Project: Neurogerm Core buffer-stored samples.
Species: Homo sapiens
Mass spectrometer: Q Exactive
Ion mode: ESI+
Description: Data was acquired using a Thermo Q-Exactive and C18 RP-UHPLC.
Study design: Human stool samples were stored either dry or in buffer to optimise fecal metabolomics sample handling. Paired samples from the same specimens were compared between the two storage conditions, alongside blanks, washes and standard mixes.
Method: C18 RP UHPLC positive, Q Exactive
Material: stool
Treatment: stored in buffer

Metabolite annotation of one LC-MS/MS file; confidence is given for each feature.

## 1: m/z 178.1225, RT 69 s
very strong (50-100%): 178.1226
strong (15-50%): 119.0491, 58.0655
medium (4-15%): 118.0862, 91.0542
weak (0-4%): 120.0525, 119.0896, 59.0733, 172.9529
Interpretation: Composition C11H16NO+; not identified further.
Structure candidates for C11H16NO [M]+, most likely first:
(3-formylphenyl)methyl-trimethylazanium, C[N+](C)(C)Cc1cccc(C=O)c1 0.34
(2-formylphenyl)methyl-trimethylazanium, C[N+](C)(C)Cc1ccccc1C=O 0.27
trimethyl(phenacyl)azanium, C[N+](C)(C)CC(=O)c1ccccc1 0.16
(4-formylphenyl)methyl-trimethylazanium, C[N+](C)(C)Cc1ccc(C=O)cc1 0.04
none of these 0.19
Assigned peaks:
58.0655 C3H8N+
91.0542 C7H7+ loss of C4H9NO
119.0491 C8H7O+ loss of C3H9N
178.1226 precursor

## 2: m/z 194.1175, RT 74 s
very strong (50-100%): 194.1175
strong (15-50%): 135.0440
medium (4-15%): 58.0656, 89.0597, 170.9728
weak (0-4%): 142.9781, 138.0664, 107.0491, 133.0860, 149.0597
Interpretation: Composition C11H16NO2+; not identified further.
Structure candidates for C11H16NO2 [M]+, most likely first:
(4-carboxyphenyl)methyl-trimethylazanium, C[N+](C)(C)Cc1ccc(C(=O)O)cc1 0.15
C[N+](C)(C)CC(=O)c1ccc(O)cc1 (in silico) 0.07
none of these 0.78
Assigned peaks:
58.0656 C3H8N+
107.0491 C7H7O+ loss of C4H9NO
135.0440 C8H7O2+ loss of C3H9N
194.1175 precursor

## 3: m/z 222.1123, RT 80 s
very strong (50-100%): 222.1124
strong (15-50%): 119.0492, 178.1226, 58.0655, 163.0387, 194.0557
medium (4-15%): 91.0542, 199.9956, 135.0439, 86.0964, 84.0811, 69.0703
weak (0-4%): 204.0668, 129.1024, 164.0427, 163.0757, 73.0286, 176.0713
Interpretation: Composition C12H16NO3+; not identified further.
Structure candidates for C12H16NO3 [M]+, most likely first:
C[N+](C)(C)CC(=O)c1ccc(C(=O)O)cc1 (in silico) 0.09
C[N+](C)(C)C(C(=O)O)C(=O)c1ccccc1 (in silico) 0.07
none of these 0.84
Assigned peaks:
58.0655 C3H8N+
69.0703 C5H9+
73.0286 C3H5O2+
84.0811 C5H10N+
86.0964 C5H12N+
91.0542 C7H7+
119.0492 C8H7O+
135.0439 C8H7O2+ loss of C4H9NO
163.0387 C9H7O3+ loss of C3H9N
163.0757 C10H11O2+ loss of C2H5NO
176.0713 C10H10NO2+ loss of C2H6O
178.1226 C11H16NO+ loss of CO2
222.1124 precursor

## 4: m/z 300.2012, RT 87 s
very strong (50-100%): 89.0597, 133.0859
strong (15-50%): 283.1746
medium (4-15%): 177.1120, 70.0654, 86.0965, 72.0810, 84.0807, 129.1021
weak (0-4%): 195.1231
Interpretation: Best structure, with high confidence: Hexaethylene glycol, OCCOCCOCCOCCOCCOCCO (C12H26O7, [M+NH4]+).
Structure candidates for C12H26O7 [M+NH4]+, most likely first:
Hexaethylene glycol, OCCOCCOCCOCCOCCOCCO 0.92
none of these 0.08
Assigned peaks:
89.0597 C4H9O2+ (*CCOCCO)
133.0859 C6H13O3+ (*CCOCCOCCO)
283.1746 C12H27O7+ loss of NH3

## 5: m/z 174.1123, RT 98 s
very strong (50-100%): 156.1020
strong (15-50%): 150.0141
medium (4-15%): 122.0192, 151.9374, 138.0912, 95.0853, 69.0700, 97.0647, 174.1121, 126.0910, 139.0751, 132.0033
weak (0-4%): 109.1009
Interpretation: Composition C8H16NO3+; not identified further.
Assigned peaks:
69.0700 C5H9+
95.0853 C7H11+ loss of CH5NO3
97.0647 C6H9O+ loss of C2H7NO2
126.0910 C7H12NO+ loss of CH4O2
138.0912 C8H12NO+ loss of 2 H2O
139.0751 C8H11O2+ loss of H2O + NH3
156.1020 C8H14NO2+ loss of H2O
174.1121 precursor

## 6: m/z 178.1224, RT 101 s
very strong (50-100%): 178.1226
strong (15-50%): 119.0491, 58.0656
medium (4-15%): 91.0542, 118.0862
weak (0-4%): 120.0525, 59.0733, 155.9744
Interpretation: Composition C11H16NO+; not identified further. Likely class: Benzene and substituted derivatives.
Structure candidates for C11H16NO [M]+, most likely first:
(3-formylphenyl)methyl-trimethylazanium, C[N+](C)(C)Cc1cccc(C=O)c1 0.18
(2-formylphenyl)methyl-trimethylazanium, C[N+](C)(C)Cc1ccccc1C=O 0.18
trimethyl(phenacyl)azanium, C[N+](C)(C)CC(=O)c1ccccc1 0.16
(4-formylphenyl)methyl-trimethylazanium, C[N+](C)(C)Cc1ccc(C=O)cc1 0.04
none of these 0.44
Assigned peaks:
58.0656 C3H8N+
91.0542 C7H7+ loss of C4H9NO
119.0491 C8H7O+ loss of C3H9N
178.1226 precursor

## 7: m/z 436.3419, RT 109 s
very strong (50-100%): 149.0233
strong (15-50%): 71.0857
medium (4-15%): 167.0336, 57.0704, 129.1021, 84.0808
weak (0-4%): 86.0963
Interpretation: C26H46NO4+; most likely C26H42O4 as [M+NH4]+. No structure assigned. Likely class: Benzene and substituted derivatives.
Assigned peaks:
57.0704 C4H9+
71.0857 C5H11+
149.0233 C8H5O3+
167.0336 C8H7O4+

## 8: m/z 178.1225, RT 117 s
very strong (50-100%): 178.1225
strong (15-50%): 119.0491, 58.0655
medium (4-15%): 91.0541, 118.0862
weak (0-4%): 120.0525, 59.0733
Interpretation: Composition C11H16NO+; not identified further.
Structure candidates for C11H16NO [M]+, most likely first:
(3-formylphenyl)methyl-trimethylazanium, C[N+](C)(C)Cc1cccc(C=O)c1 0.34
(2-formylphenyl)methyl-trimethylazanium, C[N+](C)(C)Cc1ccccc1C=O 0.27
trimethyl(phenacyl)azanium, C[N+](C)(C)CC(=O)c1ccccc1 0.16
(4-formylphenyl)methyl-trimethylazanium, C[N+](C)(C)Cc1ccc(C=O)cc1 0.04
none of these 0.19
Assigned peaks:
58.0655 C3H8N+
91.0541 C7H7+ loss of C4H9NO
119.0491 C8H7O+ loss of C3H9N
178.1225 precursor

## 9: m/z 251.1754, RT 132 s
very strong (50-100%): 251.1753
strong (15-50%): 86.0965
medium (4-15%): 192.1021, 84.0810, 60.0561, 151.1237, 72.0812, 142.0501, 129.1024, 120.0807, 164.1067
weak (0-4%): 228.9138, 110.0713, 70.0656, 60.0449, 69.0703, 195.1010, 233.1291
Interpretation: Composition C14H23N2O2+; not identified further.
Assigned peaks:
60.0449 C2H6NO+
69.0703 C5H9+
70.0656 C4H8N+
72.0812 C4H10N+
84.0810 C5H10N+
86.0965 C5H12N+
120.0807 C8H10N+
129.1024 C6H13N2O+
151.1237 C9H15N2+
164.1067 C10H14NO+ loss of C4H9NO
192.1021 C11H14NO2+ loss of C3H9N
251.1753 precursor

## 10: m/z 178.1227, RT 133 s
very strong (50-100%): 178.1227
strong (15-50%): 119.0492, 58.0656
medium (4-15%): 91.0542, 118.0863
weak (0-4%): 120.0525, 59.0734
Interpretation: Composition C11H16NO+; not identified further. Likely class: Benzene and substituted derivatives.
Structure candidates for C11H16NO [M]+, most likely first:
(3-formylphenyl)methyl-trimethylazanium, C[N+](C)(C)Cc1cccc(C=O)c1 0.34
(2-formylphenyl)methyl-trimethylazanium, C[N+](C)(C)Cc1ccccc1C=O 0.27
trimethyl(phenacyl)azanium, C[N+](C)(C)CC(=O)c1ccccc1 0.16
(4-formylphenyl)methyl-trimethylazanium, C[N+](C)(C)Cc1ccc(C=O)cc1 0.04
none of these 0.19
Assigned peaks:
58.0656 C3H8N+
91.0542 C7H7+ loss of C4H9NO
119.0492 C8H7O+ loss of C3H9N
178.1227 precursor

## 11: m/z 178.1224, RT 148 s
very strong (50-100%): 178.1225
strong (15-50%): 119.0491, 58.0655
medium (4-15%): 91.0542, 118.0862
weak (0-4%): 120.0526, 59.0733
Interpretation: Composition C11H16NO+; not identified further. Likely class: Benzene and substituted derivatives.
Assigned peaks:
58.0655 C3H8N+
91.0542 C7H7+ loss of C4H9NO
119.0491 C8H7O+ loss of C3H9N
178.1225 precursor

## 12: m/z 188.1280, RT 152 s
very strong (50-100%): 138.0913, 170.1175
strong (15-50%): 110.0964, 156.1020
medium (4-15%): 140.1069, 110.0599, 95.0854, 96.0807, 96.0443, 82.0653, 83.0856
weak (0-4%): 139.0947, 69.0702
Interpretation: Composition C9H18NO3+; not identified further.
Assigned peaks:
82.0653 C5H8N+
83.0856 C6H11+
95.0854 C7H11+ loss of C2H7NO3
96.0443 C5H6NO+ loss of C4H12O2
96.0807 C6H10N+ loss of C3H8O3
110.0599 C6H8NO+ loss of C3H10O2
110.0964 C7H12N+ loss of C2H6O3
138.0913 C8H12NO+ loss of CH6O2
140.1069 C8H14NO+ loss of CH4O2
156.1020 C8H14NO2+ loss of CH4O
170.1175 C9H16NO2+ loss of H2O
